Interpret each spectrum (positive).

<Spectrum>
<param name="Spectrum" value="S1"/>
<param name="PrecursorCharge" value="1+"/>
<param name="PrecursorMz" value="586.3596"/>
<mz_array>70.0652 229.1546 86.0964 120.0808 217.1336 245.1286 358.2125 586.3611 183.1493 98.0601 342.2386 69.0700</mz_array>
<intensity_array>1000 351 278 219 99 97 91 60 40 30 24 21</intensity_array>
<assignment>"C4H8N+" "C11H21N2O3+" "C5H12N+" "C8H10N+" "C13H17N2O+" "C14H17N2O2+" "C20H28N3O3+" "C31H48N5O6+ precursor" "C10H19N2O+" "" "" ""</assignment>
</Spectrum>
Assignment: Likely formula C31H47N5O6 ([M+H]+, ion C31H48N5O6+). Likely class: Polypeptides. Retention 2.7 min.

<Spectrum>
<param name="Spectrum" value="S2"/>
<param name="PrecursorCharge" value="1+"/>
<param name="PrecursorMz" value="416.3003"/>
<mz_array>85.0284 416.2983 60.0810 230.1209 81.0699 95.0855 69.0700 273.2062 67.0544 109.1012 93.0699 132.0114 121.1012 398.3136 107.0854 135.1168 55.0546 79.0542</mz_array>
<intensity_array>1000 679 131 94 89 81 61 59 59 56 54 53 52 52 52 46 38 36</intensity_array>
<assignment>"C4H5O2+" "C22H42NO6+ precursor" "C3H10N+" "" "C6H9+" "C7H11+" "C5H9+" "C15H29O4+" "C5H7+" "C8H13+" "C7H9+" "" "C9H13+" "" "C8H11+" "C10H15+" "" ""</assignment>
</Spectrum>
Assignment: CAR 15:1;O2, C22H41NO6, [M+H]+; acylcarnitine by its class-specific fragments. Retention 2.8 min.

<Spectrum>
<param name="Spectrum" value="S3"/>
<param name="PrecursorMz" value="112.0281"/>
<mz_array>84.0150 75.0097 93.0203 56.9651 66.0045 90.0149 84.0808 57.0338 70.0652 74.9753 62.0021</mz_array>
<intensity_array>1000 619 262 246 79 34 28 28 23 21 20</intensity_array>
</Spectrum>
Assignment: No annotation. Retention 1.8 min.

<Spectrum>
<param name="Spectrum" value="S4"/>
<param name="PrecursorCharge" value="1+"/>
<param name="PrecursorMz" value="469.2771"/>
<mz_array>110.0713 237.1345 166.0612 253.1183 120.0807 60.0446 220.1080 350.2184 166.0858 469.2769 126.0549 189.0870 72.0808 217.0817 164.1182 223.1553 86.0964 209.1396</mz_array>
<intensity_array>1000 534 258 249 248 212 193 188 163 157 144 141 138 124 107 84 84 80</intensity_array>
<assignment>"C5H8N3+" "C11H17N4O2+" "C7H8N3O2+" "C12H17N2O4+" "C8H10N+" "C2H6NO+" "C11H14N3O2+" "C17H28N5O3+" "C9H12NO2+" "C21H37N6O6+ precursor" "C6H8NO2+" "C7H13N2O4+" "C4H10N+" "C8H13N2O5+" "C9H14N3+" "C11H19N4O+" "C5H12N+" "C10H17N4O+"</assignment>
</Spectrum>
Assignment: Likely formula C21H36N6O6 ([M+H]+, ion C21H37N6O6+). Likely class: Polypeptides. Retention 2.4 min.
Chance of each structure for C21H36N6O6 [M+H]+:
  CCC(C)C(NC(=O)C(Cc1cnc[nH]1)NC(=O)C(N)C(C)C)C(=O)NC(C(=O)O)C(C)O (in silico): 0.15
  CC(C)CC(NC(=O)C(Cc1cnc[nH]1)NC(=O)C(N)C(C)C)C(=O)NC(C(=O)O)C(C)O (in silico): 0.05
  not listed: 0.80

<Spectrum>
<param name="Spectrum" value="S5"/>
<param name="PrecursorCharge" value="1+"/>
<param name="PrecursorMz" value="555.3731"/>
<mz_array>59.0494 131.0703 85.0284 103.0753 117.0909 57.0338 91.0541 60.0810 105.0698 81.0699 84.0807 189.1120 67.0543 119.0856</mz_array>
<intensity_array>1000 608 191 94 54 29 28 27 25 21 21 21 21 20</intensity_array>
<assignment>"C3H7O+" "C6H11O3+" "C4H5O2+" "C5H11O2+" "C6H13O2+" "" "" "" "" "" "" "" "" ""</assignment>
</Spectrum>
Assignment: Composition C27H55O11+; not identified further. Retention 2.9 min.

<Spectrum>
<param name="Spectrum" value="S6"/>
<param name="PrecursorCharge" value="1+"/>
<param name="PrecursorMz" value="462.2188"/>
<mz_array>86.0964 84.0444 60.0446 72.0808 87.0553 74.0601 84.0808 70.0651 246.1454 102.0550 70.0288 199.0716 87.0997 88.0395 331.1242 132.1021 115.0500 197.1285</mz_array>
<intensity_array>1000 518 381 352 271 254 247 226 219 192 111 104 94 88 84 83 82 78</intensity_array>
<assignment>"C5H12N+" "C4H6NO+" "C2H6NO+" "C4H10N+" "C3H7N2O+" "C3H8NO+" "C5H10N+" "C4H8N+" "C10H20N3O4+" "C4H8NO2+" "C3H4NO+" "C8H11N2O4+" "" "C3H6NO2+" "C12H19N4O7+" "C6H14NO2+" "C4H7N2O2+" "C10H17N2O2+"</assignment>
</Spectrum>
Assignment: Likely formula C18H31N5O9 ([M+H]+, ion C18H32N5O9+). Retention 2.1 min.

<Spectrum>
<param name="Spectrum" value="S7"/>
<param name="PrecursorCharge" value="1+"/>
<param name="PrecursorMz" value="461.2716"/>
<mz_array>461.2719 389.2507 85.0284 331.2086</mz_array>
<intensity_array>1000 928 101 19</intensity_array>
<assignment>"C21H42NaO9+ precursor" "C18H38NaO7+ (C3H4O2 lost)" "C4H5O2+" ""</assignment>
</Spectrum>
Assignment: Likely formula C21H42O9 ([M+Na]+, ion C21H42NaO9+). This ion alone may not settle the call. Retention 2.8 min.

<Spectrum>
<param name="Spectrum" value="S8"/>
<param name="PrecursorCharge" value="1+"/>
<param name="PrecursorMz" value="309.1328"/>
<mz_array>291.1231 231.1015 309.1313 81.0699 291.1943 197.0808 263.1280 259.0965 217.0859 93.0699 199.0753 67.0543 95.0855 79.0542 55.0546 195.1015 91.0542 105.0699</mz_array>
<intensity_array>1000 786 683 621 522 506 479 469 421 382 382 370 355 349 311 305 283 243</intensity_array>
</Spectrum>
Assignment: Unassigned. Retention 2.8 min.

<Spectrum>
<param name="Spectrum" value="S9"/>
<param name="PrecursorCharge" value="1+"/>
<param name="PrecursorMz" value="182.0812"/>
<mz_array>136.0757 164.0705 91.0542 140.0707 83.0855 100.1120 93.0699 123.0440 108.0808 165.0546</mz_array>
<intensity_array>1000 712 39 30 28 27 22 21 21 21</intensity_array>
<assignment>"C8H10NO+ (CH2O2 lost)" "C9H10NO2+ (H2O lost)" "" "C7H10NO2+ (C2H2O lost)" "" "" "C7H9+ (C2H3NO3 lost)" "C7H7O2+ (C2H5NO lost)" "C7H10N+ (C2H2O3 lost)" ""</assignment>
</Spectrum>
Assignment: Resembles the [M+H-H2O]+ spectrum of 3,4-dihydroxyphenylglycol (OCC(O)c1ccc(O)c(O)c1, m/z 153.0546); the precursor differs by +CH3N. That gives C9H12NO3+. The formula is firmer than the structure. Retention 2.6 min.

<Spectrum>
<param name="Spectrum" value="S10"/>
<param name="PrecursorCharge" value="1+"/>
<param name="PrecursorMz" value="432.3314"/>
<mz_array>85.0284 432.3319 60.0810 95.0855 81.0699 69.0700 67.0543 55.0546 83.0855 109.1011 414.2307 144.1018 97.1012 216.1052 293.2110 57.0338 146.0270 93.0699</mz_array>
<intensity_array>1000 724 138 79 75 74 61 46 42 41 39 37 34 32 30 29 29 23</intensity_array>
<assignment>"C4H5O2+" "C23H46NO6+ precursor" "C3H10N+" "C7H11+" "C6H9+" "C5H9+" "C5H7+" "C4H7+" "C6H11+" "C8H13+" "" "" "" "" "" "" "" ""</assignment>
</Spectrum>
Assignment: Fragments are those of a acylcarnitine. Mass fits CAR 16:0;O2, C23H45NO6, as [M+H]+. Only the carbons, unsaturation and extra oxygens of the chain are known. Retention 2.7 min.

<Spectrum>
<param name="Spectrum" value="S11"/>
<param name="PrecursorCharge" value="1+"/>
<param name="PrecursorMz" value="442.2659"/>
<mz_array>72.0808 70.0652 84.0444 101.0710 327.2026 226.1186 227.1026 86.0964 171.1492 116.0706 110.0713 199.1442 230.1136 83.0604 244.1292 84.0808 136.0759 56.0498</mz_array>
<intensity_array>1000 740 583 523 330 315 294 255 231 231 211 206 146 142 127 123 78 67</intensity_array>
<assignment>"C4H10N+" "C4H8N+" "C4H6NO+" "C4H9N2O+" "C15H27N4O4+" "C10H16N3O3+" "C10H15N2O4+" "C5H12N+" "C9H19N2O+" "C5H10NO2+" "C5H8N3+" "C10H19N2O2+" "C9H16N3O4+" "C4H7N2+" "C10H18N3O4+" "C5H10N+" "C8H10NO+" "C3H6N+"</assignment>
</Spectrum>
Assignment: Likely formula C20H35N5O6 ([M+H]+, ion C20H36N5O6+). Likely class: Carboxylic acids and derivatives. Retention 2.4 min.
Chance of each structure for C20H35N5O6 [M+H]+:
  CC(C)C(N)C(=O)NC(C(=O)NC(CCC(N)=O)C(=O)N1CCCC1C(=O)O)C(C)C (in silico): 0.19
  not listed: 0.81

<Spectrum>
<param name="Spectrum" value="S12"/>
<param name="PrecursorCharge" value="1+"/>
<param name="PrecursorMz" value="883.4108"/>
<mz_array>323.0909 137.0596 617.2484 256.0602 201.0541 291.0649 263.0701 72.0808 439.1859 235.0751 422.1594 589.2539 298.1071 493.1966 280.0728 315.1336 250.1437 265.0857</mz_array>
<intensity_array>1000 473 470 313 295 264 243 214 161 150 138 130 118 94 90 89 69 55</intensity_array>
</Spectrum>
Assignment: Unassigned. Retention 2.7 min.

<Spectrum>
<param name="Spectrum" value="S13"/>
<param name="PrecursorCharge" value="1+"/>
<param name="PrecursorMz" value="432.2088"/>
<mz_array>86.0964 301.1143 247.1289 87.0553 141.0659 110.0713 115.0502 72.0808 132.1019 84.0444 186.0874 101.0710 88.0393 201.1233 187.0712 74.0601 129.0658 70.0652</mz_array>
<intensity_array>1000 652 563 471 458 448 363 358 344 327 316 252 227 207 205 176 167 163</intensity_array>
<assignment>"C5H12N+" "C11H17N4O6+" "C10H19N2O5+" "C3H7N2O+" "C6H9N2O2+" "C5H8N3+" "C4H7N2O2+" "C4H10N+" "C6H14NO2+" "C4H6NO+" "C7H12N3O3+" "C4H9N2O+" "C3H6NO2+" "C9H17N2O3+" "C7H11N2O4+" "C3H8NO+" "C5H9N2O2+" "C4H8N+"</assignment>
</Spectrum>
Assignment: Likely formula C17H29N5O8 ([M+H]+, ion C17H30N5O8+). Likely class: Polypeptides. Retention 2.3 min.

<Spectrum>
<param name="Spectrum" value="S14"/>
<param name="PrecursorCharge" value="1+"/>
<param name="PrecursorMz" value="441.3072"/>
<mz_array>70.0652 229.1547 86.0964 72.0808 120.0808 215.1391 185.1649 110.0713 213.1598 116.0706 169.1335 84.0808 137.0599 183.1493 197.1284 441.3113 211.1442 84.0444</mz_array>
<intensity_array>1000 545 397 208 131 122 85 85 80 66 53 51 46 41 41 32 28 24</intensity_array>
<assignment>"C4H8N+" "C11H21N2O3+" "C5H12N+" "C4H10N+" "" "C10H19N2O3+" "C10H21N2O+" "" "" "C5H10NO2+" "C9H17N2O+" "C5H10N+" "" "C10H19N2O+" "C10H17N2O2+" "C22H41N4O5+ precursor" "C11H19N2O2+" "C4H6NO+"</assignment>
</Spectrum>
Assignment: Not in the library, but it fragments like diprotin A (CCC(C)C(N)C(=O)N1CCCC1C(=O)NC(C(=O)O)C(C)CC) offset by +99.0684 = +C5H9NO. So [M+H]+ of C22H40N4O5. The scaffold is a hypothesis. Retention 2.6 min.

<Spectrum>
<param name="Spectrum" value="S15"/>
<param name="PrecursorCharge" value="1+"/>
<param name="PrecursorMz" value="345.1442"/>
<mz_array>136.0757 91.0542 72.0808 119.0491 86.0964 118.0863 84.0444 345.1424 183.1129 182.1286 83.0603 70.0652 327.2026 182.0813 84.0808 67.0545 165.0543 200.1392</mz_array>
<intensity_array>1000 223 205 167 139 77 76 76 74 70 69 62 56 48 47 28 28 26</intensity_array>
<assignment>"C8H10NO+" "C7H7+" "" "C8H7O+" "" "" "" "C18H21N2O5+ precursor" "" "" "" "" "" "C9H12NO3+" "" "" "C9H9O3+" ""</assignment>
</Spectrum>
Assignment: [M+H]+ of C18H20N2O5. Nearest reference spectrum Tyr-Tyr, NC(Cc1ccc(O)cc1)C(O)=NC(Cc1ccc(O)cc1)C(=O)O; the fit is partial, so an isomer is as likely. Belongs to Organic acids and derivatives > Carboxylic acids and derivatives. Retention 1.8 min.

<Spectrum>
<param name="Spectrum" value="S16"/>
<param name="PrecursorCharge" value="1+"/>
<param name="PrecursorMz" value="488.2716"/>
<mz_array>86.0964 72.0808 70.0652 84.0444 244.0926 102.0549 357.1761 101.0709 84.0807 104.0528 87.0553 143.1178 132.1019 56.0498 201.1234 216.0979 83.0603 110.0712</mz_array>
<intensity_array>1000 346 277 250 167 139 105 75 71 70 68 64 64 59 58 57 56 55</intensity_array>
<assignment>"C5H12N+" "C4H10N+" "C4H8N+" "C4H6NO+" "C9H14N3O5+" "C4H8NO2+" "C15H25N4O6+" "C4H9N2O+" "C5H10N+" "" "C3H7N2O+" "C7H15N2O+" "C6H14NO2+" "C3H6N+" "C9H17N2O3+" "C8H14N3O4+" "C4H7N2+" "C5H8N3+"</assignment>
</Spectrum>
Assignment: Likely formula C21H37N5O8 ([M+H]+, ion C21H38N5O8+). Retention 2.5 min.

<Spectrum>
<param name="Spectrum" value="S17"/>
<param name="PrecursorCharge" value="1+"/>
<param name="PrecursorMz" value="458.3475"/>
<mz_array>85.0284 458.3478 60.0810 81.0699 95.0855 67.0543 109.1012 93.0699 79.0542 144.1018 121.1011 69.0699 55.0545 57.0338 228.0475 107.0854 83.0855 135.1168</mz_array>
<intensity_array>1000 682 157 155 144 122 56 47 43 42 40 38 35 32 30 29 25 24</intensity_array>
<assignment>"C4H5O2+" "C25H48NO6+ precursor" "C3H10N+" "C6H9+" "C7H11+" "C5H7+" "C8H13+" "C7H9+" "C6H7+" "C7H14NO2+" "" "" "" "" "" "" "" ""</assignment>
</Spectrum>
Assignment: CAR 18:1;O2, C25H47NO6, [M+H]+; acylcarnitine by its class-specific fragments. Retention 2.7 min.

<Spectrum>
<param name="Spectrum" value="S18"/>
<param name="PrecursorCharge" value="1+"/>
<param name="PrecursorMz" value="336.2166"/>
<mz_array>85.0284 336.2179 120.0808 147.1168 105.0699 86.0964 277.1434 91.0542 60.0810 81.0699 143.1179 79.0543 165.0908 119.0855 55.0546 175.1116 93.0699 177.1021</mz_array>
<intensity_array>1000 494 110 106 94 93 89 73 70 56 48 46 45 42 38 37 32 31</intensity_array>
<assignment>"C4H5O2+" "C19H30NO4+ precursor" "C8H10N+" "C11H15+" "C8H9+" "C5H12N+" "C16H21O4+ (C3H9N lost)" "C7H7+" "C3H10N+" "C6H9+" "" "C6H7+" "C10H13O2+" "C9H11+" "" "" "" ""</assignment>
</Spectrum>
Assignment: Composition C19H30NO4+; not identified further. Likely class: Fatty Acyls. Retention 2.7 min.

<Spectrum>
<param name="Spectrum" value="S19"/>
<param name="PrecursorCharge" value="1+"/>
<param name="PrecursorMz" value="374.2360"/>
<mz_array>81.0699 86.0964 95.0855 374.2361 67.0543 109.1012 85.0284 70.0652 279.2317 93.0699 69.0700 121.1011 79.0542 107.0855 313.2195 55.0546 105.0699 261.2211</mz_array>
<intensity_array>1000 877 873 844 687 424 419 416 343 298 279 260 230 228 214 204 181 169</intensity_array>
<assignment>"C6H9+" "C5H12N+" "C7H11+" "C19H36NO4S+ precursor" "C5H7+" "C8H13+" "C4H5O2+" "C4H8N+" "C18H31O2+ (CH5NO2S lost)" "C7H9+" "C5H9+" "C9H13+" "C6H7+" "C8H11+" "C18H33O2S+ (CH3NO2 lost)" "C4H7+" "C8H9+" "C18H29O+"</assignment>
</Spectrum>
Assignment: Ion C19H36NO4S+; neutral C19H35NO4S, RDBE 3; structure open. Retention 2.7 min.

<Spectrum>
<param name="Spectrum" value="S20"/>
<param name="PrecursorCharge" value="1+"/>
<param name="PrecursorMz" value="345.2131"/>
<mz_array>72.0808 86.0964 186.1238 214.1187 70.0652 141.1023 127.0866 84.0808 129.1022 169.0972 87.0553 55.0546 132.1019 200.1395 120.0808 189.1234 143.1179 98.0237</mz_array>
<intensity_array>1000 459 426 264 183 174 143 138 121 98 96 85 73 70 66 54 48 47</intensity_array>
<assignment>"C4H10N+" "C5H12N+" "C8H16N3O2+" "C9H16N3O3+" "C4H8N+" "C7H13N2O+" "C6H11N2O+" "C5H10N+" "C6H13N2O+" "C8H13N2O2+" "C3H7N2O+" "C4H7+" "C6H14NO2+" "C9H18N3O2+" "C8H10N+" "C8H17N2O3+" "C7H15N2O+" "C4H4NO2+"</assignment>
</Spectrum>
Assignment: Likely formula C15H28N4O5 ([M+H]+, ion C15H29N4O5+). Retention 2.5 min.
Chance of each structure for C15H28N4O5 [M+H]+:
  Val-Asn-Ile, CCC(C)C(NC(=O)C(CC(N)=O)NC(=O)C(N)C(C)C)C(=O)O: 0.17
  Val-Asn-Leu, CC(C)CC(NC(=O)C(CC(N)=O)NC(=O)C(N)C(C)C)C(=O)O: 0.14
  not listed: 0.69

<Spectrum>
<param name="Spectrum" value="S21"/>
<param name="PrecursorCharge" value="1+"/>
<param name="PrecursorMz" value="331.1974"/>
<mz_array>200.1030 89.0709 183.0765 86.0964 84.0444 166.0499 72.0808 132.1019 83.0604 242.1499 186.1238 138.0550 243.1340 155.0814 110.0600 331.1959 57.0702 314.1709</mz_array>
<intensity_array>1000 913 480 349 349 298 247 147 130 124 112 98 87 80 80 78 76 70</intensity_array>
<assignment>"C8H14N3O3+" "C3H9N2O+" "C8H11N2O3+" "C5H12N+" "C4H6NO+" "C8H8NO3+" "C4H10N+" "C6H14NO2+" "C4H7N2+" "C11H20N3O3+ (C3H7NO2 lost)" "C8H16N3O2+" "C7H8NO2+" "C11H19N2O4+ (C3H8N2O lost)" "C7H11N2O2+" "C6H8NO+" "C14H27N4O5+ precursor" "C4H9+" "C14H24N3O5+ (NH3 lost)"</assignment>
</Spectrum>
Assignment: Likely formula C14H26N4O5 ([M+H]+, ion C14H27N4O5+). Likely class: Polypeptides. Retention 1.7 min.

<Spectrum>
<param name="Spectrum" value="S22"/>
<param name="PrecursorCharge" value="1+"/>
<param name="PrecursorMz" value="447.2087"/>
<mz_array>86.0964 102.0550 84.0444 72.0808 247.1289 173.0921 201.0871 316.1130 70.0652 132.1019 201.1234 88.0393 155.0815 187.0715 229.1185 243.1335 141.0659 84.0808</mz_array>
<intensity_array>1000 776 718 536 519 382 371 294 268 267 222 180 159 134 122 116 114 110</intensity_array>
<assignment>"C5H12N+" "C4H8NO2+" "C4H6NO+" "C4H10N+" "C10H19N2O5+" "C7H13N2O3+" "C8H13N2O4+" "C12H18N3O7+" "C4H8N+" "C6H14NO2+" "C9H17N2O3+" "C3H6NO2+" "C7H11N2O2+" "C7H11N2O4+" "C10H17N2O4+" "C11H19N2O4+" "C6H9N2O2+" "C5H10N+"</assignment>
</Spectrum>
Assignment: Likely formula C18H30N4O9 ([M+H]+, ion C18H31N4O9+). Likely class: Polypeptides. Retention 2.4 min.

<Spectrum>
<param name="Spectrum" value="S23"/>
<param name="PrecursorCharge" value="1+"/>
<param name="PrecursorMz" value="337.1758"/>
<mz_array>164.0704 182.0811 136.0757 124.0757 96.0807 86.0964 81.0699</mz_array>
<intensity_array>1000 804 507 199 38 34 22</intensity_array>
<assignment>"C9H10NO2+" "C9H12NO3+" "C8H10NO+" "C7H10NO+" "" "" ""</assignment>
</Spectrum>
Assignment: Composition C17H25N2O5+; not identified further. This ion alone may not settle the call. Retention 2.6 min.

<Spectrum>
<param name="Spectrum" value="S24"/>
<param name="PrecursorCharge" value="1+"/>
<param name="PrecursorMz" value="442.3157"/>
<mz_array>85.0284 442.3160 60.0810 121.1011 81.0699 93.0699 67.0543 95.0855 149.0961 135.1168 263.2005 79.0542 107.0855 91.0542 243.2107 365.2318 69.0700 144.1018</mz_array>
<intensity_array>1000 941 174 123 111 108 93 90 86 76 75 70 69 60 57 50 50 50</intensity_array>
<assignment>"C4H5O2+" "C24H44NO6+ precursor" "C3H10N+" "C9H13+" "C6H9+" "C7H9+" "C5H7+" "C7H11+" "C10H13O+" "C10H15+" "C17H27O2+" "C6H7+" "C8H11+" "C7H7+" "C18H27+" "C21H33O5+ (C3H11NO lost)" "C5H9+" "C7H14NO2+"</assignment>
</Spectrum>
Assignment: Lipid: CAR 17:2;O2 (C24H43NO6, [M+H]+). Only the carbons, unsaturation and extra oxygens of the chain are known. Retention 2.8 min.

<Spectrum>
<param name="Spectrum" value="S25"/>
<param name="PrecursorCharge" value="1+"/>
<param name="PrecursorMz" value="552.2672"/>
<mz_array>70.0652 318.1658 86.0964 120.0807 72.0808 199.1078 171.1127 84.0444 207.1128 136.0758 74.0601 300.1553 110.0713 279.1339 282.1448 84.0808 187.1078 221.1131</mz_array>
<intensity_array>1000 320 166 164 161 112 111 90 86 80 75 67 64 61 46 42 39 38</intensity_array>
<assignment>"C4H8N+" "C13H24N3O6+" "C5H12N+" "C8H10N+" "C4H10N+" "C9H15N2O3+" "C8H15N2O2+" "C4H6NO+" "C11H15N2O2+" "C8H10NO+" "C3H8NO+" "C13H22N3O5+" "C5H8N3+" "C14H19N2O4+" "C13H20N3O4+" "C5H10N+" "" ""</assignment>
</Spectrum>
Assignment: Likely formula C25H37N5O9 ([M+H]+, ion C25H38N5O9+). Likely class: Polypeptides. Retention 2.5 min.
Chance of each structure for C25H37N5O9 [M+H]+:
  CC(O)C(NC(=O)C(NC(=O)C1CCCN1C(=O)C(Cc1ccccc1)NC(=O)C(N)CO)C(C)O)C(=O)O (in silico): 0.19
  not listed: 0.81

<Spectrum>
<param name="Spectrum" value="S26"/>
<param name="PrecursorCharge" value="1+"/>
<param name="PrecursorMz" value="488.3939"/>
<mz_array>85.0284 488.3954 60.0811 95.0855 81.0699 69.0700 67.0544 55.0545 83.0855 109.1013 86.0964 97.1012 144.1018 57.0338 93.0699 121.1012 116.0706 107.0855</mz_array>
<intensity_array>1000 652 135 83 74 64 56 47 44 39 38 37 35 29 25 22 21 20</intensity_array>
<assignment>"C4H5O2+" "C27H54NO6+ precursor" "C3H10N+" "C7H11+" "C6H9+" "C5H9+" "C5H7+" "C4H7+" "C6H11+" "" "" "" "" "" "" "" "" ""</assignment>
</Spectrum>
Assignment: CAR 20:0;O2, C27H53NO6, [M+H]+; acylcarnitine by its class-specific fragments. Retention 2.9 min.

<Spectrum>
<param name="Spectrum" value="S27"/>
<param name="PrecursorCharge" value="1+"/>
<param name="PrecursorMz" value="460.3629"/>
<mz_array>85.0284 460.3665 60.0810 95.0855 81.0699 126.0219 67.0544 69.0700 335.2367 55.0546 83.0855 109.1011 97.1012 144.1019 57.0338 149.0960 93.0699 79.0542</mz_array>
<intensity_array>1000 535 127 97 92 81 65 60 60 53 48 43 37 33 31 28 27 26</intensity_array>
<assignment>"C4H5O2+" "C25H50NO6+ precursor" "C3H10N+" "C7H11+" "C6H9+" "" "C5H7+" "C5H9+" "" "C4H7+" "C6H11+" "C8H13+" "" "" "" "" "" ""</assignment>
</Spectrum>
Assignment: acylcarnitine; CAR 18:0;O2; C25H49NO6; [M+H]+. Retention 2.8 min.

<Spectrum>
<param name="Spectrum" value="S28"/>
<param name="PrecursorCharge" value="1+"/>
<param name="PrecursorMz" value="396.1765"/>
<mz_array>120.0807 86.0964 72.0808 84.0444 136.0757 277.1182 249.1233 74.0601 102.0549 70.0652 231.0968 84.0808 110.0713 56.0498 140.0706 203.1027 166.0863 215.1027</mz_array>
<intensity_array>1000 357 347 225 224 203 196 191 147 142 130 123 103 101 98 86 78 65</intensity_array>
<assignment>"C8H10N+" "C5H12N+" "C4H10N+" "C4H6NO+" "C8H10NO+" "C14H17N2O4+" "C13H17N2O3+" "C3H8NO+" "C4H8NO2+" "C4H8N+" "C9H15N2O5+" "C5H10N+" "C5H8N3+" "C3H6N+" "C7H10NO2+" "C8H15N2O4+" "C9H12NO2+" "C9H15N2O4+"</assignment>
</Spectrum>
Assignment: Likely formula C18H25N3O7 ([M+H]+, ion C18H26N3O7+). Retention 2.4 min.

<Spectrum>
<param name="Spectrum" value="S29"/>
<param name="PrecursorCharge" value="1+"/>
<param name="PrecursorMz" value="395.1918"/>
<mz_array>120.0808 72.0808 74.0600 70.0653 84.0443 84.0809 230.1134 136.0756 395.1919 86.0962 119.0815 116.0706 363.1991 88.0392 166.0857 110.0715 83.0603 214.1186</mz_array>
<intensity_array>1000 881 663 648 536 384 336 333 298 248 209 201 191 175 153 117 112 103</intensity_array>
<assignment>"C8H10N+" "C4H10N+" "C3H8NO+" "C4H8N+" "C4H6NO+" "C5H10N+" "C9H16N3O4+" "C8H10NO+" "C18H27N4O6+ precursor" "C5H12N+" "C4H11N2O2+" "C5H10NO2+" "" "C3H6NO2+" "C9H12NO2+" "C5H8N3+" "C4H7N2+" "C9H16N3O3+"</assignment>
</Spectrum>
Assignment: Likely formula C18H26N4O6 ([M+H]+, ion C18H27N4O6+). Retention 2.1 min.

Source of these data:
Organism or sample type: Mus musculus
Mass spectrometer: Q Exactive
Material: colon contents
Time: 89 days post infection
Treatment: uninfected control
Method: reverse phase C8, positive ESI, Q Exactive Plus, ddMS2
Title: Mice GIMap Large-Intestine Positive
